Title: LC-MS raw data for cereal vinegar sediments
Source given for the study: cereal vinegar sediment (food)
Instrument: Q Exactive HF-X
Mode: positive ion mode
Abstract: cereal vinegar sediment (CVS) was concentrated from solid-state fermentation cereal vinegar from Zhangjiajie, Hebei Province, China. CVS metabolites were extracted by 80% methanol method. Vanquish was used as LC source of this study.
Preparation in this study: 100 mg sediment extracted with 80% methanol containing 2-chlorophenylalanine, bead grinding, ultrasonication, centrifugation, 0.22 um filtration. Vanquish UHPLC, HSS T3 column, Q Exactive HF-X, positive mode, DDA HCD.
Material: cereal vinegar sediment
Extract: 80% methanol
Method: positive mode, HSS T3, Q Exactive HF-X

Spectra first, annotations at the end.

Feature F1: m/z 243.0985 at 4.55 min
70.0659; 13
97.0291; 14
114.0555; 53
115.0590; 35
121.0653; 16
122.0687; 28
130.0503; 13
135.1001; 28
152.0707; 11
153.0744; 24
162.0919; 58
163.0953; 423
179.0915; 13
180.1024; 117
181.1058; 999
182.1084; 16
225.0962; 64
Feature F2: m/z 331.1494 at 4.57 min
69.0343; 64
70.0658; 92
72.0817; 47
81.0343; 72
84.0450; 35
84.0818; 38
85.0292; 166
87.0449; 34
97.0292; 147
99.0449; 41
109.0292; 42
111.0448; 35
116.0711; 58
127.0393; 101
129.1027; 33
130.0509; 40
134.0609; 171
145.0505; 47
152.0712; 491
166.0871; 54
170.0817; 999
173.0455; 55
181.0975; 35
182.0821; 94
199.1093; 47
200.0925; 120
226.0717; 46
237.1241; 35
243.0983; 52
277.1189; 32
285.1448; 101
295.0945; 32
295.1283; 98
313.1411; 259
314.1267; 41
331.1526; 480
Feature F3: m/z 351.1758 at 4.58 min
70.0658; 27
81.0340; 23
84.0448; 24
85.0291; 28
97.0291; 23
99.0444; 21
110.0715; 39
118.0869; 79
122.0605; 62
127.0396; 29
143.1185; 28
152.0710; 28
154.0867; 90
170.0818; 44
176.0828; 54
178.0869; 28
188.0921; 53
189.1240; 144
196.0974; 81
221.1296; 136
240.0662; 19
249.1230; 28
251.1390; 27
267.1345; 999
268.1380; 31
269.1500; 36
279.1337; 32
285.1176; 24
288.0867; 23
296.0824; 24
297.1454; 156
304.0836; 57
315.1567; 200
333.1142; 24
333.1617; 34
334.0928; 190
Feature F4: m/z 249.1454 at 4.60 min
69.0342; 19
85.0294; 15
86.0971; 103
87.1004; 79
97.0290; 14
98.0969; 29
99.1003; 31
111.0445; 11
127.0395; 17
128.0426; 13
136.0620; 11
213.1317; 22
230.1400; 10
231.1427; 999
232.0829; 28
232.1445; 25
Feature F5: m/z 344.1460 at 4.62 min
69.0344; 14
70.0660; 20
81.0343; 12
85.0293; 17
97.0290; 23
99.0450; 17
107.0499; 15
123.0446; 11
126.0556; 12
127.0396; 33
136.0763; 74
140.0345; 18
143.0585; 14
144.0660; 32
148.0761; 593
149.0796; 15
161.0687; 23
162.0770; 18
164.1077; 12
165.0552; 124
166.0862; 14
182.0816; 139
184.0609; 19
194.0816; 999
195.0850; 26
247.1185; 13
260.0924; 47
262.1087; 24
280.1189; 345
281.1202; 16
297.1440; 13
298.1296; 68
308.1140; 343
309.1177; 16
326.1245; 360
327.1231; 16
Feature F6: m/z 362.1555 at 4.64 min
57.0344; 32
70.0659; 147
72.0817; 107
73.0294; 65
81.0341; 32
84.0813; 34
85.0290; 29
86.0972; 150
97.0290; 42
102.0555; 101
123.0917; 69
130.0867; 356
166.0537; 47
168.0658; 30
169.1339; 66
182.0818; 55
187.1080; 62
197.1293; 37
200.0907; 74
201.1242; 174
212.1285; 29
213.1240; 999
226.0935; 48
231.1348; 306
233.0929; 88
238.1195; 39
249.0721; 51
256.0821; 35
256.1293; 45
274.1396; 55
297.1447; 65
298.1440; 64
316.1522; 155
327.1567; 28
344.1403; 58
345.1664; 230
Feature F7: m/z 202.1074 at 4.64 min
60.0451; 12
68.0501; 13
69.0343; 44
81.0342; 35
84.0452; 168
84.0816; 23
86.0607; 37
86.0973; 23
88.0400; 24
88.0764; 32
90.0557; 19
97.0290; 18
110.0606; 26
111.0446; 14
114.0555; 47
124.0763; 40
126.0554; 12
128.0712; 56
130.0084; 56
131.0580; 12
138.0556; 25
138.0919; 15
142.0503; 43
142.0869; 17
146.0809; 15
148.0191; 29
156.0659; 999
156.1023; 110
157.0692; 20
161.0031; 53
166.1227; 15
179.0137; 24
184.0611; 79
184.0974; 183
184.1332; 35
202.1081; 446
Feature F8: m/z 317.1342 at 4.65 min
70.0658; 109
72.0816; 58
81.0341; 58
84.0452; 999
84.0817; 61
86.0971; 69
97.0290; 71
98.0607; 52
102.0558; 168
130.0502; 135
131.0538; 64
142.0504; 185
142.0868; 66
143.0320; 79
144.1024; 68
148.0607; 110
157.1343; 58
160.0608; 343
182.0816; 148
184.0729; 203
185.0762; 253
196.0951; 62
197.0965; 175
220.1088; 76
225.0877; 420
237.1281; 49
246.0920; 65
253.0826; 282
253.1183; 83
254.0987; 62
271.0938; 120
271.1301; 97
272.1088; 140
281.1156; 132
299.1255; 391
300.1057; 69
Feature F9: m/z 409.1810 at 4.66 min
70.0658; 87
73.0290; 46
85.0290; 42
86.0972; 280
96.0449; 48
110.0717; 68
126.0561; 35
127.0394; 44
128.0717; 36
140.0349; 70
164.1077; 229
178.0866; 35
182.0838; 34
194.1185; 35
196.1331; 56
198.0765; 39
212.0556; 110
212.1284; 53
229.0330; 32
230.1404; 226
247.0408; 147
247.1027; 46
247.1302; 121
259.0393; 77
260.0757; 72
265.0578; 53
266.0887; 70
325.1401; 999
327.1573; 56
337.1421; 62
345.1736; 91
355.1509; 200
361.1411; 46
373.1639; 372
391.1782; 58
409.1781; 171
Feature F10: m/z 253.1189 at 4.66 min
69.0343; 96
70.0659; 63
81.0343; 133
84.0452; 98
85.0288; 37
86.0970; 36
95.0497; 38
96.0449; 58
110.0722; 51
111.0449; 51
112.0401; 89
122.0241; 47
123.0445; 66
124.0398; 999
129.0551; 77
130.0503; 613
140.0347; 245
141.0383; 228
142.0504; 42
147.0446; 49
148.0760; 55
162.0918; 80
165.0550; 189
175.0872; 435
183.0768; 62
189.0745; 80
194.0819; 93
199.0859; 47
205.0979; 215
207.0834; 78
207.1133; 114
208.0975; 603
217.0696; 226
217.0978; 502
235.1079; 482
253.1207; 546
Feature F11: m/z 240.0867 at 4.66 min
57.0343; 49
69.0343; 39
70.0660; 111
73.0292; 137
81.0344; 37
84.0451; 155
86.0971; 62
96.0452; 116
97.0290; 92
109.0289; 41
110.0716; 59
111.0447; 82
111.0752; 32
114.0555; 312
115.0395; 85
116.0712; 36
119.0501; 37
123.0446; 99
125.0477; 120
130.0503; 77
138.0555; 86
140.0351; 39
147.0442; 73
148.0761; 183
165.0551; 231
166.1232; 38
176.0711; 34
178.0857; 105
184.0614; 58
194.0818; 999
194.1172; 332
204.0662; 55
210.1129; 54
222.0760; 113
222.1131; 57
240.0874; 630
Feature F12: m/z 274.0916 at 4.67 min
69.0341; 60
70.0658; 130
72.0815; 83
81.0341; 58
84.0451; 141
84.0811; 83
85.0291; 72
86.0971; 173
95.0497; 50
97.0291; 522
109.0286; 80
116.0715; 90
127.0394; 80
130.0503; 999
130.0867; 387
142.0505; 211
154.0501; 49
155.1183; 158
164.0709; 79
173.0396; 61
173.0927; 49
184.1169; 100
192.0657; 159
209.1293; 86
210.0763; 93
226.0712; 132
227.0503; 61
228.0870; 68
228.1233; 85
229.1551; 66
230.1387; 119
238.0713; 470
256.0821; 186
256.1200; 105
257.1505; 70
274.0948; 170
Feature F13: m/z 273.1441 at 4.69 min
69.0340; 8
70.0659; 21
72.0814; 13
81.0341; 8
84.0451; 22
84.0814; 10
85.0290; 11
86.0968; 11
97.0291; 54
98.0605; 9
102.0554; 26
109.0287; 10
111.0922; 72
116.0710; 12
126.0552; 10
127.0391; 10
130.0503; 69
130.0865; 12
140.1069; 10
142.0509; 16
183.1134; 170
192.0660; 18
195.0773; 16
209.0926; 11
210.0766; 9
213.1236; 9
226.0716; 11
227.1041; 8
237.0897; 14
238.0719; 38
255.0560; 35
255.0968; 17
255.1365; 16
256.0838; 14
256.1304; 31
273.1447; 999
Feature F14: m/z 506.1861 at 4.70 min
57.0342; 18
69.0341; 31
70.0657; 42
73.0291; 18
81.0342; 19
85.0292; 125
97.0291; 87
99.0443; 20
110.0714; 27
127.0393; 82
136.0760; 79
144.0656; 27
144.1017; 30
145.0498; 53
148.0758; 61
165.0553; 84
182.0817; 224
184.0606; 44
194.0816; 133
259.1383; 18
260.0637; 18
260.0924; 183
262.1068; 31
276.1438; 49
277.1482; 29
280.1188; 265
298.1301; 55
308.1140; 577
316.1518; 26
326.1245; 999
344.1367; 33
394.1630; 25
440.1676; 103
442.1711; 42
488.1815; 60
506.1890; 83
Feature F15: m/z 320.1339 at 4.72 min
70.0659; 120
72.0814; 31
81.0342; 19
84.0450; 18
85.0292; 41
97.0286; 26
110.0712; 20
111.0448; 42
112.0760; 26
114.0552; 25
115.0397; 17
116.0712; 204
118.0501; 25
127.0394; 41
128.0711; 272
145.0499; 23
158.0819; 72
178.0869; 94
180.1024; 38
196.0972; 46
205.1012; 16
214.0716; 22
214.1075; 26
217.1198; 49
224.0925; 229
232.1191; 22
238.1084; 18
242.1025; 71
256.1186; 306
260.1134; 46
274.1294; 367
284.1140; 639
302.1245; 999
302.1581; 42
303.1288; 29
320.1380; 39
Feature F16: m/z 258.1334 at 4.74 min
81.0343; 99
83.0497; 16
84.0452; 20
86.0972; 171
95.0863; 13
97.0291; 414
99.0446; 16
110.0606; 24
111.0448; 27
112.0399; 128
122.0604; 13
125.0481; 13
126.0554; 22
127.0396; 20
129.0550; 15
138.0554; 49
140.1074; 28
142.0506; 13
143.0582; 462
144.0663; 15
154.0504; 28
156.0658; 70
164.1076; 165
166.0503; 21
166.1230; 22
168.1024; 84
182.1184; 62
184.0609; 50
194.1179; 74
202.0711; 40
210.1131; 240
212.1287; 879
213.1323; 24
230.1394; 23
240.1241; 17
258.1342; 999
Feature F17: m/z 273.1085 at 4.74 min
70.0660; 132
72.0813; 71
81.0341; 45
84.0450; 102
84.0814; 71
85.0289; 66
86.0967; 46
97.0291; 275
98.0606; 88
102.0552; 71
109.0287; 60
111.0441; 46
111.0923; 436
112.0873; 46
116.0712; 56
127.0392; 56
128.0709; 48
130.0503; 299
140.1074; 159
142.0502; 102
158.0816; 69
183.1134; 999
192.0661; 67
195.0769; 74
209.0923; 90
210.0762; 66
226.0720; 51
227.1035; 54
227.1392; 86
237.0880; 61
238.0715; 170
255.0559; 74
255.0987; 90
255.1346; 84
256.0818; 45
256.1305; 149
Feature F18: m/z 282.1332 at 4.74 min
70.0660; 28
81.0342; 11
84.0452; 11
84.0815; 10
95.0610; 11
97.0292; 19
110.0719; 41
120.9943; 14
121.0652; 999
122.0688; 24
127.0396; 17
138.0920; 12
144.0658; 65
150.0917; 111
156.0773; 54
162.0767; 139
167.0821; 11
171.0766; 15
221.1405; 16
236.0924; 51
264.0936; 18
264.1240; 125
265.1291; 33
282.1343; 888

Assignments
F1 (243.0985): Unassigned.
F2 (331.1494): Best ion formula, uncertain: C14H23N2O7+.
Assigned peaks: 331.1526: C14H23N2O7+ precursor; 313.1411: C14H21N2O6+; 285.1448: C13H21N2O5+; 243.0983: C10H15N2O5+; 226.0717: C10H12NO5+; 200.0925: C9H14NO4+; 199.1093: C9H15N2O3+; 182.0821: C9H12NO3+; 173.0455: C7H9O5+; 170.0817: C8H12NO3+; 166.0871: C9H12NO2+; 152.0712: C8H10NO2+; 145.0505: C6H9O4+; 134.0609: C8H8NO+; 127.0393: C6H7O3+; 116.0711: C5H10NO2+; 109.0292: C6H5O2+; 99.0449: C5H7O2+; 97.0292: C5H5O2+; 85.0292: C4H5O2+; 81.0343: C5H5O+; 72.0817: C4H10N+; 70.0658: C4H8N+; 69.0343: C4H5O+
F3 (351.1758): Ion C14H27N2O8+, likely [M+H]+ of C14H26N2O8; structure open. Class: Carboxylic acids and derivatives.
Assigned peaks: 315.1567: C14H23N2O6+; 297.1454: C14H21N2O5+; 267.1345: C13H19N2O4+; 221.1296: C12H17N2O2+; 189.1240: C8H17N2O3+; 188.0921: C8H14NO4+; 170.0818: C8H12NO3+; 154.0867: C8H12NO2+; 122.0605: C7H8NO+; 118.0869: C5H12NO2+
F4 (249.1454): No annotation.
F5 (344.1460): Not annotated.
F6 (362.1555): Ion C14H24N3O8+, likely [M+H]+ of C14H23N3O8; structure open.
Assigned peaks: 316.1522: C13H22N3O6+; 256.1293: C11H18N3O4+; 249.0721: C8H13N2O7+; 233.0929: C12H13N2O3+; 231.1348: C10H19N2O4+; 226.0935: C7H16NO7+; 213.1240: C10H17N2O3+; 201.1242: C9H17N2O3+; 187.1080: C8H15N2O3+; 182.0818: C9H12NO3+; 169.1339: C9H17N2O+; 130.0867: C6H12NO2+; 123.0917: C7H11N2+; 102.0555: C4H8NO2+; 97.0290: C5H5O2+; 86.0972: C5H12N+; 73.0294: C3H5O2+; 72.0817: C4H10N+; 70.0659: C4H8N+
F7 (202.1074): The ion is C9H16NO4+. Class: Carboxylic acids and derivatives.
Assigned peaks: 202.1081: C9H16NO4+ precursor; 184.0974: C9H14NO3+; 156.1023: C8H14NO2+; 156.0659: C7H10NO3+; 142.0503: C6H8NO3+; 128.0712: C6H10NO2+; 114.0555: C5H8NO2+; 84.0452: C4H6NO+; 69.0343: C4H5O+
F8 (317.1342): Not annotated.
F9 (409.1810): Ion C16H29N2O10+, likely [M+H]+ of C16H28N2O10; structure open. Class: Carboxylic acids and derivatives.
Structure candidates for C16H28N2O10 [M+H]+, most likely first: N-(1-deoxyfructos-1-yl)-isoleucyl-aspartate, CCC(C)C(NCC1(O)OCC(O)C(O)C1O)C(=O)NC(CC(=O)O)C(=O)O (0.23); CC(C)CC(NCC(=O)C(O)C(O)C(O)CO)C(=O)NC(CC(=O)O)C(=O)O (in silico) (0.04); other (0.73)
Assigned peaks: 355.1509: C16H23N2O7+; 327.1573: C15H23N2O6+; 325.1401: C15H21N2O6+; 266.0887: C9H16NO8+; 247.1302: C10H19N2O5+; 230.1404: C11H20NO4+; 212.1284: C11H18NO3+; 212.0556: C9H10NO5+; 196.1331: C11H18NO2+; 164.1077: C10H14NO+; 140.0349: C6H6NO3+; 127.0394: C6H7O3+; 96.0449: C5H6NO+; 86.0972: C5H12N+; 85.0290: C4H5O2+; 73.0290: C3H5O2+; 70.0658: C4H8N+
F10 (253.1189): The ion is C12H17N2O4+.
Assigned peaks: 253.1207: C12H17N2O4+ precursor; 235.1079: C12H15N2O3+; 217.0978: C12H13N2O2+; 208.0975: C11H14NO3+; 207.1133: C11H15N2O2+; 205.0979: C11H13N2O2+; 194.0819: C10H12NO3+; 183.0768: C8H11N2O3+; 175.0872: C10H11N2O+; 165.0550: C9H9O3+; 162.0918: C10H12NO+; 148.0760: C9H10NO+; 147.0446: C9H7O2+; 142.0504: C6H8NO3+; 140.0347: C6H6NO3+; 130.0503: C5H8NO3+; 129.0551: C6H9O3+; 124.0398: C6H6NO2+; 123.0445: C7H7O2+; 122.0241: C6H4NO2+; 112.0401: C5H6NO2+; 111.0449: C6H7O2+; 96.0449: C5H6NO+; 84.0452: C4H6NO+; 81.0343: C5H5O+; 70.0659: C4H8N+; 69.0343: C4H5O+
F11 (240.0867): Ion C11H14NO5+, likely [M+H]+ of C11H13NO5; structure open. Class: Carboxylic acids and derivatives.
Assigned peaks: 240.0874: C11H14NO5+ precursor; 222.0760: C11H12NO4+; 204.0662: C11H10NO3+; 194.0818: C10H12NO3+; 184.0614: C8H10NO4+; 165.0551: C9H9O3+; 148.0761: C9H10NO+; 147.0442: C9H7O2+; 138.0555: C7H8NO2+; 130.0503: C5H8NO3+; 125.0477: C6H7NO2+•; 123.0446: C7H7O2+; 115.0395: C5H7O3+; 114.0555: C5H8NO2+; 111.0447: C6H7O2+; 109.0289: C6H5O2+; 97.0290: C5H5O2+; 96.0452: C5H6NO+; 84.0451: C4H6NO+; 73.0292: C3H5O2+; 70.0660: C4H8N+; 57.0343: C3H5O+
F12 (274.0916): The ion is C11H16NO7+.
Structure candidates for C11H17NO8 [M+H-H2O]+, most likely first: N-Fructosyl pyroglutamate, O=C(O)C1CCC(=O)N1CC1(O)OC(CO)C(O)C1O (0.12); O=C(O)C1CCC(=O)N1CC1(O)OCC(O)C(O)C1O (0.07); O=C(CN1C(=O)CCC1C(=O)O)C(O)C(O)C(O)CO (0.04); other (0.77)
Assigned peaks: 274.0948: C11H16NO7+ precursor; 256.0821: C11H14NO6+; 238.0713: C11H12NO5+; 228.0870: C10H14NO5+; 226.0712: C10H12NO5+; 210.0763: C10H12NO4+; 192.0657: C10H10NO3+; 164.0709: C9H10NO2+; 154.0501: C7H8NO3+; 142.0505: C6H8NO3+; 130.0867: C6H12NO2+; 130.0503: C5H8NO3+; 127.0394: C6H7O3+; 116.0715: C5H10NO2+; 109.0286: C6H5O2+; 97.0291: C5H5O2+; 95.0497: C6H7O+; 86.0971: C5H12N+; 85.0291: C4H5O2+; 84.0811: C5H10N+; 84.0451: C4H6NO+; 81.0341: C5H5O+; 72.0815: C4H10N+; 70.0658: C4H8N+; 69.0341: C4H5O+
F13 (273.1441): The ion is C12H21N2O5+.
Assigned peaks: 273.1447: C12H21N2O5+ precursor; 227.1041: C10H15N2O4+; 213.1236: C10H17N2O3+; 210.0766: C10H12NO4+; 209.0926: C10H13N2O3+; 195.0773: C9H11N2O3+; 192.0660: C10H10NO3+; 183.1134: C9H15N2O2+; 142.0509: C6H8NO3+; 140.1069: C8H14NO+; 130.0865: C6H12NO2+; 130.0503: C5H8NO3+; 127.0391: C6H7O3+; 126.0552: C6H8NO2+; 116.0710: C5H10NO2+; 111.0922: C6H11N2+; 109.0287: C6H5O2+; 102.0554: C4H8NO2+; 98.0605: C5H8NO+; 97.0291: C5H5O2+; 86.0968: C5H12N+; 85.0290: C4H5O2+; 84.0814: C5H10N+; 84.0451: C4H6NO+; 81.0341: C5H5O+; 72.0814: C4H10N+; 70.0659: C4H8N+; 69.0340: C4H5O+
F14 (506.1861): The ion is C21H32NO13+.
Assigned peaks: 506.1890: C21H32NO13+ precursor; 326.1245: C15H20NO7+; 308.1140: C15H18NO6+; 298.1301: C14H20NO6+; 280.1188: C14H18NO5+; 260.0924: C14H14NO4+; 194.0816: C10H12NO3+; 184.0606: C8H10NO4+; 182.0817: C9H12NO3+; 165.0553: C9H9O3+; 148.0758: C9H10NO+; 145.0498: C6H9O4+; 136.0760: C8H10NO+; 127.0393: C6H7O3+; 97.0291: C5H5O2+; 85.0292: C4H5O2+; 70.0657: C4H8N+
F15 (320.1339): The ion is C13H22NO8+. Class: Carboxylic acids and derivatives.
Assigned peaks: 320.1380: C13H22NO8+ precursor; 302.1245: C13H20NO7+; 284.1140: C13H18NO6+; 274.1294: C12H20NO6+; 260.1134: C11H18NO6+; 256.1186: C12H18NO5+; 242.1025: C11H16NO5+; 224.0925: C11H14NO4+; 196.0972: C10H14NO3+; 178.0869: C10H12NO2+; 158.0819: C7H12NO3+; 128.0711: C6H10NO2+; 127.0394: C6H7O3+; 116.0712: C5H10NO2+; 111.0448: C6H7O2+; 85.0292: C4H5O2+; 70.0659: C4H8N+
F16 (258.1334): The ion is C12H20NO5+. Class: Carboxylic acids and derivatives.
Assigned peaks: 258.1342: C12H20NO5+ precursor; 212.1287: C11H18NO3+; 210.1131: C11H16NO3+; 202.0711: C8H12NO5+; 194.1179: C11H16NO2+; 184.0609: C8H10NO4+; 182.1184: C10H16NO2+; 168.1024: C9H14NO2+; 164.1076: C10H14NO+; 156.0658: C7H10NO3+; 138.0554: C7H8NO2+; 112.0399: C5H6NO2+; 97.0291: C5H5O2+; 86.0972: C5H12N+; 81.0343: C5H5O+
F17 (273.1085): The ion is C11H17N2O6+. Class: Carboxylic acids and derivatives.
Assigned peaks: 256.0818: C11H14NO6+; 255.0987: C11H15N2O5+; 238.0715: C11H12NO5+; 237.0880: C11H13N2O4+; 227.1035: C10H15N2O4+; 226.0720: C10H12NO5+; 210.0762: C10H12NO4+; 209.0923: C10H13N2O3+; 195.0769: C9H11N2O3+; 192.0661: C10H10NO3+; 183.1134: C9H15N2O2+; 158.0816: C7H12NO3+; 142.0502: C6H8NO3+; 140.1074: C8H14NO+; 130.0503: C5H8NO3+; 128.0709: C6H10NO2+; 127.0392: C6H7O3+; 116.0712: C5H10NO2+; 111.0923: C6H11N2+; 111.0441: C6H7O2+; 109.0287: C6H5O2+; 102.0552: C4H8NO2+; 98.0606: C5H8NO+; 97.0291: C5H5O2+; 86.0967: C5H12N+; 85.0289: C4H5O2+; 84.0814: C5H10N+; 84.0450: C4H6NO+; 81.0341: C5H5O+; 72.0813: C4H10N+; 70.0660: C4H8N+
F18 (282.1332): The ion is C14H20NO5+.
Assigned peaks: 282.1343: C14H20NO5+ precursor; 264.1240: C14H18NO4+; 236.0924: C12H14NO4+; 162.0767: C6H12NO4+; 150.0917: C9H12NO+; 144.0658: C6H10NO3+; 121.0652: C8H9O+
